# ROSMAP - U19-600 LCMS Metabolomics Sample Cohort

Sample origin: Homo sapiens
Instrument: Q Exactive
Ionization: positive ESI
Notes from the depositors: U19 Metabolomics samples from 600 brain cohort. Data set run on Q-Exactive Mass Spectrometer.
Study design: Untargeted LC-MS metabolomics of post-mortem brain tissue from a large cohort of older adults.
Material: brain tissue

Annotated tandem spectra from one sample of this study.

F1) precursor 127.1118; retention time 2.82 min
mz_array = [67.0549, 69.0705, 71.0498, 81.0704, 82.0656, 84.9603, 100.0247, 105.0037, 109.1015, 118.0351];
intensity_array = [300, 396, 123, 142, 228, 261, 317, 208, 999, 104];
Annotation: The ion is C8H15O+.
Peak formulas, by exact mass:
  67.0549 C5H7+
  69.0705 C5H9+
  71.0498 C4H7O+
  81.0704 C6H9+
  109.1015 C8H13+
Ranked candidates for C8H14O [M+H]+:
  sulcatone, CC(=O)CCC=C(C)C 17%
  5-Octen-2-one, CCC=CCCC(C)=O 5%
  5-Methyl-5-hepten-2-one, CC=C(C)CCC(C)=O 5%
  none of these 73%

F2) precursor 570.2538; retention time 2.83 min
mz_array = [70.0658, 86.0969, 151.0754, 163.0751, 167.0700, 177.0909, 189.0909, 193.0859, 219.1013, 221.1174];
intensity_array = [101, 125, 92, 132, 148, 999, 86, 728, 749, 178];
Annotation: C27H40NO12+; most likely C27H36O12 as [M+NH4]+. No structure assigned.
Peak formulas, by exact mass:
  151.0754 C9H11O2+
  163.0751 C10H11O2+
  167.0700 C9H11O3+
  177.0909 C11H13O2+
  189.0909 C12H13O2+
  193.0859 C11H13O3+
  219.1013 C13H15O3+
  221.1174 C13H17O3+

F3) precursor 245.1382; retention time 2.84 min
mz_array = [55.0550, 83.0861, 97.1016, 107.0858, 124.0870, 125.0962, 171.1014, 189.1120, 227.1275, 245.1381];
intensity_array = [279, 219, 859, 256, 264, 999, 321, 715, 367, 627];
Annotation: The ion is C12H21O5+.
Peak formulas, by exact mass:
  55.0550 C4H7+
  83.0861 C6H11+
  97.1016 C7H13+
  107.0858 C8H11+
  125.0962 C8H13O+
  171.1014 C9H15O3+
  189.1120 C9H17O4+
  227.1275 C12H19O4+
  245.1381 C12H21O5+ precursor

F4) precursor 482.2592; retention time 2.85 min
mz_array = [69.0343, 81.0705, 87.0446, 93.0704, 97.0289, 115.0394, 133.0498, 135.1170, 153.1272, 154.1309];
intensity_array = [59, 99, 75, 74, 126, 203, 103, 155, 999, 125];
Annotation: C21H40NO11+; most likely C21H36O11 as [M+NH4]+. No structure assigned.
Peak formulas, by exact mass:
  69.0343 C4H5O+
  81.0705 C6H9+
  87.0446 C4H7O2+
  93.0704 C7H9+
  97.0289 C5H5O2+
  115.0394 C5H7O3+
  133.0498 C5H9O4+
  135.1170 C10H15+
  153.1272 C10H17O+
Ranked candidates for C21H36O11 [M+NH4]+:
  C=CC1(C)CCC(C(C)(C)OC2OC(COC3OCC(O)(CO)C3O)C(O)C(O)C2O)O1 13%
  CC1(C)C2CCC(O)(COC3OC(COC4OCC(O)(CO)C4O)C(O)C(O)C3O)C1C2 4%
  CC1(C)OC2(C)CCC1CC2OC1OC(COC2OCC(O)(CO)C2O)C(O)C(O)C1O 4%
  Linalool oxide D 3-[apiosyl-(1->6)-glucoside], C=CC1(C)CCC(OC2OC(COC3OCC(O)(CO)C3O)C(O)C(O)C2O)C(C)(C)O1 4%
  none of these 75%

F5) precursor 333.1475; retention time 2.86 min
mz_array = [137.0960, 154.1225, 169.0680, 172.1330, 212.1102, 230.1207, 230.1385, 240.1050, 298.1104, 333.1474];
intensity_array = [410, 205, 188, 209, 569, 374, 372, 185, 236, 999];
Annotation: C14H25N2O5S+; most likely C14H24N2O5S as [M+H]+. No structure assigned. Class: Carboxylic acids and derivatives.
Peak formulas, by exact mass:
  137.0960 C9H13O+
  154.1225 C9H16NO+
  169.0680 C9H13OS+
  172.1330 C9H18NO2+
  212.1102 C11H18NOS+
  230.1207 C11H20NO2S+
  230.1385 C11H20NO4+
  240.1050 C12H18NO2S+
  333.1474 C14H25N2O5S+ precursor
Ranked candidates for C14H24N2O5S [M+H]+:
  O=C(O)CCCCCCCC1NC(C(=O)NCC(=O)O)CS1 (in silico) 17%
  none of these 83%

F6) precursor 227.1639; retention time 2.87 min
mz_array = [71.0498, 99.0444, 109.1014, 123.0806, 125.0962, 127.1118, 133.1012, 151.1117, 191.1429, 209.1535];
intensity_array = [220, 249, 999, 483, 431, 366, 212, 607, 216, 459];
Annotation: The ion is C13H23O3+.
Peak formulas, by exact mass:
  71.0498 C4H7O+
  99.0444 C5H7O2+
  109.1014 C8H13+
  123.0806 C8H11O+
  125.0962 C8H13O+
  127.1118 C8H15O+
  133.1012 C10H13+
  151.1117 C10H15O+
  191.1429 C13H19O+
  209.1535 C13H21O2+

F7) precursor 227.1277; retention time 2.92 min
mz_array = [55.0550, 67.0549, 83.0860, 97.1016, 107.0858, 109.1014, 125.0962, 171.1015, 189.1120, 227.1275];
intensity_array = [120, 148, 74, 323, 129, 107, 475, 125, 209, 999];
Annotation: The ion is C12H19O4+. Possibly formed in the source.
Peak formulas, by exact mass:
  55.0550 C4H7+
  67.0549 C5H7+
  83.0860 C6H11+
  97.1016 C7H13+
  107.0858 C8H11+
  109.1014 C8H13+
  125.0962 C8H13O+
  171.1015 C9H15O3+
  189.1120 C9H17O4+
  227.1275 C12H19O4+ precursor

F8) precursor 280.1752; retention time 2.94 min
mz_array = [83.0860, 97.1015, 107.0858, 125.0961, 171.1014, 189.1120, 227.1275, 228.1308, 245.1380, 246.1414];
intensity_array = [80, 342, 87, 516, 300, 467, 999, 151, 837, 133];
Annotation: C12H26NO6+; most likely C12H22O6 as [M+NH4]+. No structure assigned.
Peak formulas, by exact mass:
  83.0860 C6H11+
  97.1015 C7H13+
  107.0858 C8H11+
  125.0961 C8H13O+
  171.1014 C9H15O3+
  189.1120 C9H17O4+
  227.1275 C12H19O4+
  245.1380 C12H21O5+

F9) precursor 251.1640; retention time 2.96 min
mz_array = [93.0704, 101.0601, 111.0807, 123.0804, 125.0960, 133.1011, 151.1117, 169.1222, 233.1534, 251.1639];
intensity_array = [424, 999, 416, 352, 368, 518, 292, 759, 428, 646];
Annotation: The ion is C15H23O3+.
Peak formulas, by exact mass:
  93.0704 C7H9+
  101.0601 C5H9O2+
  111.0807 C7H11O+
  123.0804 C8H11O+
  125.0960 C8H13O+
  133.1011 C10H13+
  151.1117 C10H15O+
  169.1222 C10H17O2+
  233.1534 C15H21O2+
  251.1639 C15H23O3+ precursor

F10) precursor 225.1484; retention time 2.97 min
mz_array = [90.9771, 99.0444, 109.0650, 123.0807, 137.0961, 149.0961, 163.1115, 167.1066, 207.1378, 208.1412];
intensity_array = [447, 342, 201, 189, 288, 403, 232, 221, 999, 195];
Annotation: C13H21O3+; most likely C13H20O3 as [M+H]+. No structure assigned.
Peak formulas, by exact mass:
  99.0444 C5H7O2+
  109.0650 C7H9O+
  123.0807 C8H11O+
  137.0961 C9H13O+
  149.0961 C10H13O+
  163.1115 C11H15O+
  167.1066 C10H15O2+
  207.1378 C13H19O2+

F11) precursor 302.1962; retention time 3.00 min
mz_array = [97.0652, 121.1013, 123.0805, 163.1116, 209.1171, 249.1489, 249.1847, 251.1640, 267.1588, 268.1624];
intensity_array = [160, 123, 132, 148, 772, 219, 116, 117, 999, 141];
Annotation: C15H28NO5+; most likely C15H24O5 as [M+NH4]+. No structure assigned.
Peak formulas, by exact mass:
  97.0652 C6H9O+
  121.1013 C9H13+
  123.0805 C8H11O+
  163.1116 C11H15O+
  209.1171 C12H17O3+
  249.1489 C15H21O3+
  267.1588 C15H23O4+

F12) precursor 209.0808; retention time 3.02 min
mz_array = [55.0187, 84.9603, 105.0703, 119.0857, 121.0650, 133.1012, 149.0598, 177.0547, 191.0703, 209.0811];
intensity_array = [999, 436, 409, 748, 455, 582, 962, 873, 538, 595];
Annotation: Sinapaldehyde, COc1cc(C=CC=O)cc(OC)c1O or a close isomer (C11H12O4, [M+H]+).
Peak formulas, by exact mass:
  55.0187 C3H3O+
  105.0703 C8H9+
  119.0857 C9H11+
  121.0650 C8H9O+
  149.0598 C9H9O2+
  177.0547 C10H9O3+
  191.0703 C11H11O3+
  209.0811 C11H13O4+ precursor
Ranked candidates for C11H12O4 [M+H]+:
  Sinapaldehyde, COc1cc(C=CC=O)cc(OC)c1O 37%
  none of these 63%

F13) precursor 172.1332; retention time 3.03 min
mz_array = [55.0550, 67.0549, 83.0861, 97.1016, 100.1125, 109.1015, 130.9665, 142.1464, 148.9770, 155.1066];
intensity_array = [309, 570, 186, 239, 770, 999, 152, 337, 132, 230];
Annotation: The ion is C9H18NO2+.
Peak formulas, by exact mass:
  55.0550 C4H7+
  67.0549 C5H7+
  83.0861 C6H11+
  97.1016 C7H13+
  109.1015 C8H13+
  155.1066 C9H15O2+

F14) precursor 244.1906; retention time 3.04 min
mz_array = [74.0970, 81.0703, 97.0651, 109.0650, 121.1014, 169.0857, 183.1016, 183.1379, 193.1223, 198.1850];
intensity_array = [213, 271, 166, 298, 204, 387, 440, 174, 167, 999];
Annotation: The ion is C13H26NO3+.
Peak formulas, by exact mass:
  74.0970 C4H12N+
  81.0703 C6H9+
  97.0651 C6H9O+
  109.0650 C7H9O+
  121.1014 C9H13+
  183.1379 C11H19O2+
  198.1850 C12H24NO+

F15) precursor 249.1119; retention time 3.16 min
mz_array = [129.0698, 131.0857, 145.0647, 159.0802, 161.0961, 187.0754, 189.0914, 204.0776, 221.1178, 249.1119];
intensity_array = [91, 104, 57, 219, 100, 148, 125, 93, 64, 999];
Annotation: The ion is C14H17O4+.
Peak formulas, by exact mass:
  129.0698 C10H9+
  131.0857 C10H11+
  145.0647 C10H9O+
  159.0802 C11H11O+
  161.0961 C11H13O+
  187.0754 C12H11O2+
  189.0914 C12H13O2+
  204.0776 C12H12O3+•
  221.1178 C13H17O3+
  249.1119 C14H17O4+ precursor

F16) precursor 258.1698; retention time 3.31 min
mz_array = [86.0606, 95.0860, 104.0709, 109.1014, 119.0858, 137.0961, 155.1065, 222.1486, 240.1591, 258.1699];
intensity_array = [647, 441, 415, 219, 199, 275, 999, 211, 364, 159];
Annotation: C13H24NO4+; most likely C13H23NO4 as [M+H]+. No structure assigned.
Peak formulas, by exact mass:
  86.0606 C4H8NO+
  95.0860 C7H11+
  104.0709 C4H10NO2+
  109.1014 C8H13+
  119.0858 C9H11+
  137.0961 C9H13O+
  155.1065 C9H15O2+
  222.1486 C13H20NO2+
  240.1591 C13H22NO3+
  258.1699 C13H24NO4+ precursor

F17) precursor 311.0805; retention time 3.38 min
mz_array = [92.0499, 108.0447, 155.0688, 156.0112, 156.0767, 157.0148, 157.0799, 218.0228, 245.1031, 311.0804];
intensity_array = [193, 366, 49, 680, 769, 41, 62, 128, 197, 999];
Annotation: Neutral formula C12H14N4O4S ([M+H]+); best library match Sulfadimethoxine, SMILES COc1cc(NS(=O)(=O)c2ccc(N)cc2)nc(OC)n1. Ambiguous: Sulfadoxine (COc1ncnc(NS(=O)(=O)c2ccc(N)cc2)c1OC) fits too.
Peak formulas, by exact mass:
  92.0499 C6H6N+
  108.0447 C6H6NO+
  156.0112 C6H6NO2S+
  156.0767 C6H10N3O2+
  218.0228 C6H8N3O4S+
  245.1031 C12H13N4O2+
  311.0804 C12H15N4O4S+ precursor

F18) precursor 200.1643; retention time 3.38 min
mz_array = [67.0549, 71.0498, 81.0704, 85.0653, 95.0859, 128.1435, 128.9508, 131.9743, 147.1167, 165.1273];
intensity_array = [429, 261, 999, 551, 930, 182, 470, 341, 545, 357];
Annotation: The ion is C11H22NO2+.
Peak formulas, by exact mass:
  67.0549 C5H7+
  71.0498 C4H7O+
  81.0704 C6H9+
  85.0653 C5H9O+
  95.0859 C7H11+
  147.1167 C11H15+
  165.1273 C11H17O+

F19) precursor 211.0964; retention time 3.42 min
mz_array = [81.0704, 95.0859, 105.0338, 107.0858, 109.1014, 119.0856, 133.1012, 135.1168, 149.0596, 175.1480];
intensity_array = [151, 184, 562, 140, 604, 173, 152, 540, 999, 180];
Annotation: The ion is C11H15O4+. Class: Benzene and substituted derivatives. Possibly formed in the source.
Peak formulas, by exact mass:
  81.0704 C6H9+
  95.0859 C7H11+
  105.0338 C7H5O+
  107.0858 C8H11+
  109.1014 C8H13+
  119.0856 C9H11+
  133.1012 C10H13+
  149.0596 C9H9O2+

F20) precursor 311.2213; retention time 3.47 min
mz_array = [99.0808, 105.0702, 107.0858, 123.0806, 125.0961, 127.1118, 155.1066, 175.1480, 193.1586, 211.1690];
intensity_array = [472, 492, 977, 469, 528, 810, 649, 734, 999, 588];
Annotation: The ion is C18H31O4+.
Peak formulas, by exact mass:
  99.0808 C6H11O+
  105.0702 C8H9+
  107.0858 C8H11+
  123.0806 C8H11O+
  125.0961 C8H13O+
  127.1118 C8H15O+
  155.1066 C9H15O2+
  175.1480 C13H19+
  193.1586 C13H21O+
  211.1690 C13H23O2+

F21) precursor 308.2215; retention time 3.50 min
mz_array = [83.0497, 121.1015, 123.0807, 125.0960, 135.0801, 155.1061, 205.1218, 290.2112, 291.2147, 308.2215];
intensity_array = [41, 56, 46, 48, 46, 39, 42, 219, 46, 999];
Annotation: The ion is C18H30NO3+.
Peak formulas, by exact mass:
  83.0497 C5H7O+
  121.1015 C9H13+
  123.0807 C8H11O+
  125.0960 C8H13O+
  135.0801 C9H11O+
  155.1061 C9H15O2+
  205.1218 C13H17O2+
  290.2112 C18H28NO2+
  308.2215 C18H30NO3+ precursor

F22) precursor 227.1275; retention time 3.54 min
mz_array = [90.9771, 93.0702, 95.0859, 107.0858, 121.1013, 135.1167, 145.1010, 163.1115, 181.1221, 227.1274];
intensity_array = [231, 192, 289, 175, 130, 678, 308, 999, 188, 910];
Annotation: C12H19O4+; most likely C12H18O4 as [M+H]+. No structure assigned.
Peak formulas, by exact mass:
  93.0702 C7H9+
  95.0859 C7H11+
  107.0858 C8H11+
  121.1013 C9H13+
  135.1167 C10H15+
  145.1010 C11H13+
  163.1115 C11H15O+
  181.1221 C11H17O2+
  227.1274 C12H19O4+ precursor

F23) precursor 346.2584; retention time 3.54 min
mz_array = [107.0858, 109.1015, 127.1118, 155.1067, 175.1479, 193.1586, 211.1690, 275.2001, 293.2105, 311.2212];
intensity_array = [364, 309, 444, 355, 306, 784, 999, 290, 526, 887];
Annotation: C18H36NO5+; most likely C18H32O5 as [M+NH4]+. No structure assigned.
Peak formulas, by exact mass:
  107.0858 C8H11+
  109.1015 C8H13+
  127.1118 C8H15O+
  155.1067 C9H15O2+
  175.1479 C13H19+
  211.1690 C13H23O2+

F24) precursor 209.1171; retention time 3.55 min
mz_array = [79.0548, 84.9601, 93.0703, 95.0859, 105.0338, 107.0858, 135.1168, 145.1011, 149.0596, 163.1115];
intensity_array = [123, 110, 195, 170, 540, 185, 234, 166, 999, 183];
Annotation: The ion is C12H17O3+.
Peak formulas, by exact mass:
  79.0548 C6H7+
  93.0703 C7H9+
  95.0859 C7H11+
  105.0338 C7H5O+
  107.0858 C8H11+
  135.1168 C10H15+
  145.1011 C11H13+
  149.0596 C9H9O2+
  163.1115 C11H15O+

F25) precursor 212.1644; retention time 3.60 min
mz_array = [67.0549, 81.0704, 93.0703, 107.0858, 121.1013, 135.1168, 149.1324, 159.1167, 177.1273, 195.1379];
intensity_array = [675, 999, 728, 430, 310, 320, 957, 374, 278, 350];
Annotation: The ion is C12H22NO2+.
Peak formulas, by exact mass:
  67.0549 C5H7+
  81.0704 C6H9+
  93.0703 C7H9+
  107.0858 C8H11+
  121.1013 C9H13+
  135.1168 C10H15+
  149.1324 C11H17+
  159.1167 C12H15+
  177.1273 C12H17O+
  195.1379 C12H19O2+

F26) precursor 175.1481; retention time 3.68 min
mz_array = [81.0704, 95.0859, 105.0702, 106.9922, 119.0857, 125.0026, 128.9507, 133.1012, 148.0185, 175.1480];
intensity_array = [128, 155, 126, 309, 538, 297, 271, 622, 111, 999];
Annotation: The ion is C13H19+.
Peak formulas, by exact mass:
  81.0704 C6H9+
  95.0859 C7H11+
  105.0702 C8H9+
  119.0857 C9H11+
  133.1012 C10H13+
  175.1480 C13H19+ precursor

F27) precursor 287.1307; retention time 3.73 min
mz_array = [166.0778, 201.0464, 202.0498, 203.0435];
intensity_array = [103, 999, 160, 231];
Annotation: C17H19ClN2, seen as [M+H]+; assigned to 1-[(4-Chlorophenyl)phenylmethyl]piperazine, Clc1ccc(C(c2ccccc2)N2CCNCC2)cc1.
Peak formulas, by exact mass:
  166.0778 C13H10+•
  201.0464 C13H10Cl+
Ranked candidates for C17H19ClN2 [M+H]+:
  1-[(4-Chlorophenyl)phenylmethyl]piperazine, Clc1ccc(C(c2ccccc2)N2CCNCC2)cc1 97%
  none of these 3%

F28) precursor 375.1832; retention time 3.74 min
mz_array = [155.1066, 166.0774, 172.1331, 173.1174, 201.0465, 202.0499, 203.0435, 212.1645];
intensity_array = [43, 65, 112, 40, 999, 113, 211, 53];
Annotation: Level 3: C21H27ClN2O2 | [M+H]+ | Hydroxyzine or isomer | OCCOCCN1CCN(C(c2ccccc2)c2ccc(Cl)cc2)CC1.
Peak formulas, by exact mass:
  201.0465 C13H10Cl+

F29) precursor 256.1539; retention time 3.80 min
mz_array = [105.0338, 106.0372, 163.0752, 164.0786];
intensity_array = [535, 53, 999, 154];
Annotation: C13H22NO4+; most likely C13H18O4 as [M+NH4]+. No structure assigned. Class: Benzene and substituted derivatives.
Peak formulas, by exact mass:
  105.0338 C7H5O+
  163.0752 C10H11O2+
Ranked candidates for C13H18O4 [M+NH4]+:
  1-(2-hydroxypropoxy)propan-2-yl benzoate, CC(O)COCC(C)OC(=O)c1ccccc1 13%
  1-(1-hydroxypropan-2-yloxy)propan-2-yl benzoate, CC(CO)OCC(C)OC(=O)c1ccccc1 10%
  2-(2-hydroxypropoxy)propyl benzoate, CC(O)COC(C)COC(=O)c1ccccc1 4%
  2-(1-hydroxypropan-2-yloxy)propyl benzoate, CC(CO)OC(C)COC(=O)c1ccccc1 3%
  none of these 70%

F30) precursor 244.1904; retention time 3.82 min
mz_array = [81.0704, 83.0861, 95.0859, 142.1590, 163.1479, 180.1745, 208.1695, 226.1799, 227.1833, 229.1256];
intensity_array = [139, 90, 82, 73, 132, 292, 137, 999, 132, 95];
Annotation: C13H26NO3+; most likely C13H25NO3 as [M+H]+. No structure assigned.
Peak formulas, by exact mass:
  81.0704 C6H9+
  83.0861 C6H11+
  95.0859 C7H11+
  142.1590 C9H20N+
  163.1479 C12H19+
  180.1745 C12H22N+
  208.1695 C13H22NO+
  226.1799 C13H24NO2+
Ranked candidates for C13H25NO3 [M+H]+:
  13-amino-13-oxotridecanoic acid, NC(=O)CCCCCCCCCCCC(=O)O (in silico) 21%
  none of these 79%

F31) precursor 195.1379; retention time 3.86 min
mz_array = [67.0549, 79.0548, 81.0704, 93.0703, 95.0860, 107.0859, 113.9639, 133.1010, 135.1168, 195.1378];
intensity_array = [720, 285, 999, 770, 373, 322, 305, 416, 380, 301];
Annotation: The ion is C12H19O2+.
Peak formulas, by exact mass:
  67.0549 C5H7+
  79.0548 C6H7+
  81.0704 C6H9+
  93.0703 C7H9+
  95.0860 C7H11+
  107.0859 C8H11+
  133.1010 C10H13+
  135.1168 C10H15+
  195.1378 C12H19O2+ precursor

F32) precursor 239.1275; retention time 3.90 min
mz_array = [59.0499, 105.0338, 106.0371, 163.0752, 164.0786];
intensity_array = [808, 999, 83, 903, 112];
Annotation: C13H19O4+; most likely C13H18O4 as [M+H]+. No structure assigned. Class: Benzene and substituted derivatives.
Peak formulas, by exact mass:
  59.0499 C3H7O+
  105.0338 C7H5O+
  163.0752 C10H11O2+
Ranked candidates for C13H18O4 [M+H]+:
  1-(1-hydroxypropan-2-yloxy)propan-2-yl benzoate, CC(CO)OCC(C)OC(=O)c1ccccc1 5%
  3-(3-hydroxypropoxy)propyl benzoate, O=C(OCCCOCCCO)c1ccccc1 4%
  1-(2-hydroxypropoxy)propan-2-yl benzoate, CC(O)COCC(C)OC(=O)c1ccccc1 3%
  none of these 88%

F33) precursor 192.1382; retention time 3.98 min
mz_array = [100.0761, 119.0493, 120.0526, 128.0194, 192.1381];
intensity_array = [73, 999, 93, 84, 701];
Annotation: The ion is C12H18NO+.
Peak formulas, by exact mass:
  100.0761 C5H10NO+
  119.0493 C8H7O+
  192.1381 C12H18NO+ precursor

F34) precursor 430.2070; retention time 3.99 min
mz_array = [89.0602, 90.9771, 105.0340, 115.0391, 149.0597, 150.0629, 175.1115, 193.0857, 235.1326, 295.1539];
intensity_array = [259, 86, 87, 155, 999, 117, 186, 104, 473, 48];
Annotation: C20H32NO9+; most likely C20H28O9 as [M+NH4]+. No structure assigned.
Peak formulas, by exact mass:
  89.0602 C4H9O2+
  105.0340 C7H5O+
  115.0391 C5H7O3+
  149.0597 C9H9O2+
  175.1115 C12H15O+
  193.0857 C11H13O3+
  235.1326 C14H19O3+
  295.1539 C16H23O5+
Ranked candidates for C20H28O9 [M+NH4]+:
  O=C(CCCC(=O)OCCOCCOC(=O)c1ccccc1)OCCOCCO (in silico) 12%
  none of these 88%

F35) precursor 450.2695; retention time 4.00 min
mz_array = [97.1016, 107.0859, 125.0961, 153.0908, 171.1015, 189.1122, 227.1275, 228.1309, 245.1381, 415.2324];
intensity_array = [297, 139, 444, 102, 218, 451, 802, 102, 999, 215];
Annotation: Best ion formula, uncertain: C21H40NO9+.
Peak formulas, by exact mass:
  97.1016 C7H13+
  107.0859 C8H11+
  125.0961 C8H13O+
  153.0908 C9H13O2+
  171.1015 C9H15O3+
  189.1122 C9H17O4+
  227.1275 C12H19O4+
  245.1381 C12H21O5+
  415.2324 C21H35O8+

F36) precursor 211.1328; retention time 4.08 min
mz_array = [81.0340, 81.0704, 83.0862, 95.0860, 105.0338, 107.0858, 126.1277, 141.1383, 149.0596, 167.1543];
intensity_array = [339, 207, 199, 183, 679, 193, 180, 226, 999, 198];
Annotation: Level 4: C12H19O3+.
Peak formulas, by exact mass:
  81.0340 C5H5O+
  81.0704 C6H9+
  83.0862 C6H11+
  95.0860 C7H11+
  105.0338 C7H5O+
  107.0858 C8H11+
  149.0596 C9H9O2+

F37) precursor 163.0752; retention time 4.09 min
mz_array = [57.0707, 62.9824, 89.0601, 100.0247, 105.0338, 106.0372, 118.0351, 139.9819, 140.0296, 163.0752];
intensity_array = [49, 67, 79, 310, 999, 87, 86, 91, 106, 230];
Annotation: The ion is C10H11O2+.
Peak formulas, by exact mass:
  105.0338 C7H5O+
  163.0752 C10H11O2+ precursor
Ranked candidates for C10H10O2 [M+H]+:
  Allyl benzoate, C=CCOC(=O)c1ccccc1 30%
  Benzoylacetone, CC(=O)CC(=O)c1ccccc1 4%
  none of these 66%

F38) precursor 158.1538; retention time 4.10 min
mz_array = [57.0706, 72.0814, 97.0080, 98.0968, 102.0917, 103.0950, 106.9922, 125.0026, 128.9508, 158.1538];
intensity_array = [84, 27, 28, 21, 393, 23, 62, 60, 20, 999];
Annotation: The ion is C9H20NO+.
Peak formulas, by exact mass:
  57.0706 C4H9+
  72.0814 C4H10N+
  98.0968 C6H12N+
  102.0917 C5H12NO+
  158.1538 C9H20NO+ precursor
